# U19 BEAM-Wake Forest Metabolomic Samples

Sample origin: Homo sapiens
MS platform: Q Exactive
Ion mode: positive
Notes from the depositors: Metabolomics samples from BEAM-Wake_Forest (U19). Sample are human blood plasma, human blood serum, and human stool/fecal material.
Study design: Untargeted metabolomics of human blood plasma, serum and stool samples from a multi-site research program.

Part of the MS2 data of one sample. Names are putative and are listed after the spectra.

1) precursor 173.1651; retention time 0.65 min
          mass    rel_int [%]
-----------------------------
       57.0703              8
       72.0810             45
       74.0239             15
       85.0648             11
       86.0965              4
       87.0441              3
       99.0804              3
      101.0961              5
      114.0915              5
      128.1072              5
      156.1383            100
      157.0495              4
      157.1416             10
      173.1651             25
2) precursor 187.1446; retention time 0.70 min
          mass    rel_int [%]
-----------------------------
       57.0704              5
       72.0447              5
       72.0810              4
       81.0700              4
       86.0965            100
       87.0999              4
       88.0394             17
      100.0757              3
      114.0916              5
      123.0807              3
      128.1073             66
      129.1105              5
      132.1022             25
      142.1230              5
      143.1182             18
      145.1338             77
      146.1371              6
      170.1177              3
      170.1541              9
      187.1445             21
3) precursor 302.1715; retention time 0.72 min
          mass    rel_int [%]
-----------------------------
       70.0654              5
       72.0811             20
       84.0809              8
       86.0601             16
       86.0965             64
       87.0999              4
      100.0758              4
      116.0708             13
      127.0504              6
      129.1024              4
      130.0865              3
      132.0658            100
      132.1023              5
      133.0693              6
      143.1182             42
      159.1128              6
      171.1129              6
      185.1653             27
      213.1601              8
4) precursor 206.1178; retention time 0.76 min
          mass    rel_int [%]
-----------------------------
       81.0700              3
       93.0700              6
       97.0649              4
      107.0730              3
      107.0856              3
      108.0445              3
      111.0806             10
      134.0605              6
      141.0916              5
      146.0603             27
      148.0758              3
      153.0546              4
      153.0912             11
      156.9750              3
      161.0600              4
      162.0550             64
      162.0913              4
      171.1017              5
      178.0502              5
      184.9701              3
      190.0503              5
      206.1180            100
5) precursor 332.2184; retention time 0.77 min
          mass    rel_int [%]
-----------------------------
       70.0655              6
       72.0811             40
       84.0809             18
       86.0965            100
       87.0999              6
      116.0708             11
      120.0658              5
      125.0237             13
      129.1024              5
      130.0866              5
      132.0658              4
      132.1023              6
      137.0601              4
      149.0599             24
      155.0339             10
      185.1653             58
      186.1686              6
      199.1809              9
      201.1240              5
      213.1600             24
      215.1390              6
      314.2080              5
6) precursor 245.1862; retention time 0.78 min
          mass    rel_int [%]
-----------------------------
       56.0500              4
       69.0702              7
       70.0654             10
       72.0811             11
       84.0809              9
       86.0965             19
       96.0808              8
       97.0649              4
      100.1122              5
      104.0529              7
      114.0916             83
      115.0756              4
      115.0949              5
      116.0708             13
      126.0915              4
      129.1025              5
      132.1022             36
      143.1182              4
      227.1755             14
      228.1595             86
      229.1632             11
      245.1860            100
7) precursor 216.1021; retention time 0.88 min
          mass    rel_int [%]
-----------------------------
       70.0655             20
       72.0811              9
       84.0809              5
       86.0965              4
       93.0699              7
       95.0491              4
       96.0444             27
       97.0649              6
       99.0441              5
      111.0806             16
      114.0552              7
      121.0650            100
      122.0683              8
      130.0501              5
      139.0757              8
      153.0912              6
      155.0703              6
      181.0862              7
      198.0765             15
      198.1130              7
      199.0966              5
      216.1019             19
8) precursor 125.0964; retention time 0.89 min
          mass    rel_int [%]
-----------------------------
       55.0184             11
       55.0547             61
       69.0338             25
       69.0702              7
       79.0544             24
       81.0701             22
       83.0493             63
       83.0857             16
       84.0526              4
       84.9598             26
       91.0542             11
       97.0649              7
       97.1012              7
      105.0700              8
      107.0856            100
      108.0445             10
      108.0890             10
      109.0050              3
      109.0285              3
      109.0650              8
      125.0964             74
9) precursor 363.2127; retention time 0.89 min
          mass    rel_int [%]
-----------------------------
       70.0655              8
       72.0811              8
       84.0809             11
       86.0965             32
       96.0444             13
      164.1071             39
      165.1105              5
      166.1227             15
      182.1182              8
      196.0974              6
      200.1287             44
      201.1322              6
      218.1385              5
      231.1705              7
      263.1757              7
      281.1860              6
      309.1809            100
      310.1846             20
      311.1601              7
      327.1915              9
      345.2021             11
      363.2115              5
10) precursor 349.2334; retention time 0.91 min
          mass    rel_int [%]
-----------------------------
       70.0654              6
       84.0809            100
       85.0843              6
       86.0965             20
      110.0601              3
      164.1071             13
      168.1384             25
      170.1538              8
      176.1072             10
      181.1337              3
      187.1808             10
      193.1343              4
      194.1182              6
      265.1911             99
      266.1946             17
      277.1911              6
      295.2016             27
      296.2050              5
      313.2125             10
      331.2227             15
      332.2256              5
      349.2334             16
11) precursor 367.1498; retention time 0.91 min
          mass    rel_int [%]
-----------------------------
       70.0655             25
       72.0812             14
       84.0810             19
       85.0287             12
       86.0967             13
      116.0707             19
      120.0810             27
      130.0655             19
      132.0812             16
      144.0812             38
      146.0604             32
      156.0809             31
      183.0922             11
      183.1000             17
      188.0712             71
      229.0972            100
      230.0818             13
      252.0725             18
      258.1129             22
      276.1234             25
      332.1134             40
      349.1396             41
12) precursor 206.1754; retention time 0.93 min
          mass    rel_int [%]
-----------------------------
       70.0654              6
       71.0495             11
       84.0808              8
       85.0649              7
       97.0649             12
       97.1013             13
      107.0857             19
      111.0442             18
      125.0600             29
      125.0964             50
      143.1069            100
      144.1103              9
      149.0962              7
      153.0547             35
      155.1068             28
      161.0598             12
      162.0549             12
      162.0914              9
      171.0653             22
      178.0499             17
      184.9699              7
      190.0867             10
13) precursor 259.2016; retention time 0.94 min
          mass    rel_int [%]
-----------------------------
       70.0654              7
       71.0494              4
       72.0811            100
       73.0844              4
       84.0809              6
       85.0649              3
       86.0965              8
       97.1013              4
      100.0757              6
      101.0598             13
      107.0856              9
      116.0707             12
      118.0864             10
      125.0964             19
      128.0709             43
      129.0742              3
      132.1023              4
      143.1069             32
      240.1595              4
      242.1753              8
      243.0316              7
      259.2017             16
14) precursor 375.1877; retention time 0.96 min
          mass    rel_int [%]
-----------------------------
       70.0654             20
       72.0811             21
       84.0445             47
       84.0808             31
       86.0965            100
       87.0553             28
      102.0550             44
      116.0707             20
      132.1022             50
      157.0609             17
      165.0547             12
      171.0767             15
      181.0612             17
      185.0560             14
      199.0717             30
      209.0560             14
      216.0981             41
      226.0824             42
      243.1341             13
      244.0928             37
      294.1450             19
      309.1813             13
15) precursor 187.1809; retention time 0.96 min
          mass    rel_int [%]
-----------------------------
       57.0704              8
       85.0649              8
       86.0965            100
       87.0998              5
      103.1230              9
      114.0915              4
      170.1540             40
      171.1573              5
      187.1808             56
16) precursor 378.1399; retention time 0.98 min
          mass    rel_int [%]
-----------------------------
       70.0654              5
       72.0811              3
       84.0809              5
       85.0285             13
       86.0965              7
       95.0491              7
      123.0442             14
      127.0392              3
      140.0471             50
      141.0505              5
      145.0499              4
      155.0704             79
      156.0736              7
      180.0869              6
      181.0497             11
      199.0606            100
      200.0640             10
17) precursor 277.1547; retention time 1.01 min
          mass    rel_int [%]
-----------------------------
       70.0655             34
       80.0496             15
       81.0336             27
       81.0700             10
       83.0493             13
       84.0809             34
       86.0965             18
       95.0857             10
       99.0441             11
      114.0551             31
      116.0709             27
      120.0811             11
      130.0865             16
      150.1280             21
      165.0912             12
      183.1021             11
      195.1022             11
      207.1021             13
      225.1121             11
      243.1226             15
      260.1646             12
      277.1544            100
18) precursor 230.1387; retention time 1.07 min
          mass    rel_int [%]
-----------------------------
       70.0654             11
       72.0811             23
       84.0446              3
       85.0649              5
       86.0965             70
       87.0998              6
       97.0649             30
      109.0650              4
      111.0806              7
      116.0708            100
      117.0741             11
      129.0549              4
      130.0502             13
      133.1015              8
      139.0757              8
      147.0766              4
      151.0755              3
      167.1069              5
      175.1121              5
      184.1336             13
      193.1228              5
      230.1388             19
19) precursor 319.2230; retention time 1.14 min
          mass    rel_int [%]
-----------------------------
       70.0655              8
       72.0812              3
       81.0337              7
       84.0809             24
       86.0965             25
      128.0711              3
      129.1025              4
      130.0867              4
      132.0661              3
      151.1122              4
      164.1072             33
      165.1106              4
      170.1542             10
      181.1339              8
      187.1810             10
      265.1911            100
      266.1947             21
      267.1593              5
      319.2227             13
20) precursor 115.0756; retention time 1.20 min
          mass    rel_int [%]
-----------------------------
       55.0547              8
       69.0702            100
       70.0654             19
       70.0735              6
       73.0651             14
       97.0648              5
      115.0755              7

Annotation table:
1 (173.1651): Ion C9H21N2O+, likely [M+H]+ of C9H20N2O; structure open.
2 (187.1446): Formula C9H18N2O2, ion [M+H]+. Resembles N-(5-acetamidopentyl)acetamide (CC(=O)NCCCCCNC(C)=O) but not peak for peak; possibly an isomer.
3 (302.1715): Ion C13H24N3O5+, likely [M+H]+ of C13H23N3O5; structure open.
Ranked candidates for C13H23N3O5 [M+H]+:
- 0.15 CCC(C)C(NC(=O)CN)C(=O)N1CC(O)CC1C(=O)O (in silico)
- 0.13 CC(C)CC(NC(=O)CN)C(=O)N1CC(O)CC1C(=O)O
- 0.72 none of these
4 (206.1178): Ion formula C12H16NO2+; adduct and structure open.
5 (332.2184): Ion C15H30N3O5+, likely [M+H]+ of C15H29N3O5; structure open.
Ranked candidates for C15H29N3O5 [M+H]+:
- 0.09 Leu-Val-Thr, CC(C)CC(N)C(=O)NC(C(=O)NC(C(=O)O)C(C)O)C(C)C
- 0.03 Ile-Val-Thr, CCC(C)C(N)C(=O)NC(C(=O)NC(C(=O)O)C(C)O)C(C)C
- 0.88 none of these
6 (245.1862): Ion C12H25N2O3+, likely [M+H]+ of C12H24N2O3; structure open.
7 (216.1021): Ion formula C13H14NO2+; adduct and structure open.
8 (125.0964): Ion formula C8H13O+; adduct and structure open. Possibly formed in the source.
9 (363.2127): Ion C16H31N2O7+, likely [M+H]+ of C16H30N2O7; structure open.
10 (349.2334): Ion C16H33N2O6+, likely [M+H]+ of C16H32N2O6; structure open. Likely class: Organooxygen compounds.
11 (367.1498): Ion C17H23N2O7+, likely [M+H]+ of C17H22N2O7; structure open.
Ranked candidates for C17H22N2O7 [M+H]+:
- 0.09 1-beta-D-Glucopyranosyl-L-tryptophan, NC(Cc1cn(C2OC(CO)C(O)C(O)C2O)c2ccccc12)C(=O)O
- 0.06 Tryptophan 2-C-mannoside, NC(Cc1c(C2OC(CO)C(O)C(O)C2O)[nH]c2ccccc12)C(=O)O
- 0.85 none of these
12 (206.1754): Ion C10H24NO3+, likely [M+NH4]+ of C10H20O3; structure open.
13 (259.2016): Ion C13H27N2O3+, likely [M+H]+ of C13H26N2O3; structure open.
Ranked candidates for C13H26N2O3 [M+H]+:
- 0.15 NCCCCNC(=O)CCCCCCCC(=O)O (in silico)
- 0.85 none of these
14 (375.1877): Ion C15H27N4O7+, likely [M+H]+ of C15H26N4O7; structure open.
Ranked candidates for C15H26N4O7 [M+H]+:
- 0.09 Asn-Glu-Ile, CCC(C)C(NC(=O)C(CCC(=O)O)NC(=O)C(N)CC(N)=O)C(=O)O
- 0.06 Asn-Glu-Leu, CC(C)CC(NC(=O)C(CCC(=O)O)NC(=O)C(N)CC(N)=O)C(=O)O
- 0.85 none of these
15 (187.1809): Ion C10H23N2O+, likely [M+H]+ of C10H22N2O; structure open.
Ranked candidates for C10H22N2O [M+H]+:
- 0.06 C5:0 Cadaverine, CCCCC(=O)NCCCCCN (in silico)
- 0.05 N-(5-aminopentyl)-3-methylbutanamide, CC(C)CC(=O)NCCCCCN (in silico)
- 0.89 none of these
16 (378.1399): Ion formula C15H24NO10+; adduct and structure open.
17 (277.1547): Tentative composition C15H21N2O3+.
18 (230.1387): Ion formula C11H20NO4+; adduct and structure open.
19 (319.2230): Formula only (level 4): C15H30N2O5, [M+H]+.
20 (115.0756): Neutral formula C6H10O2 ([M+H]+); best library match Gamma-Caprolactone, SMILES CCC1CCC(=O)O1.
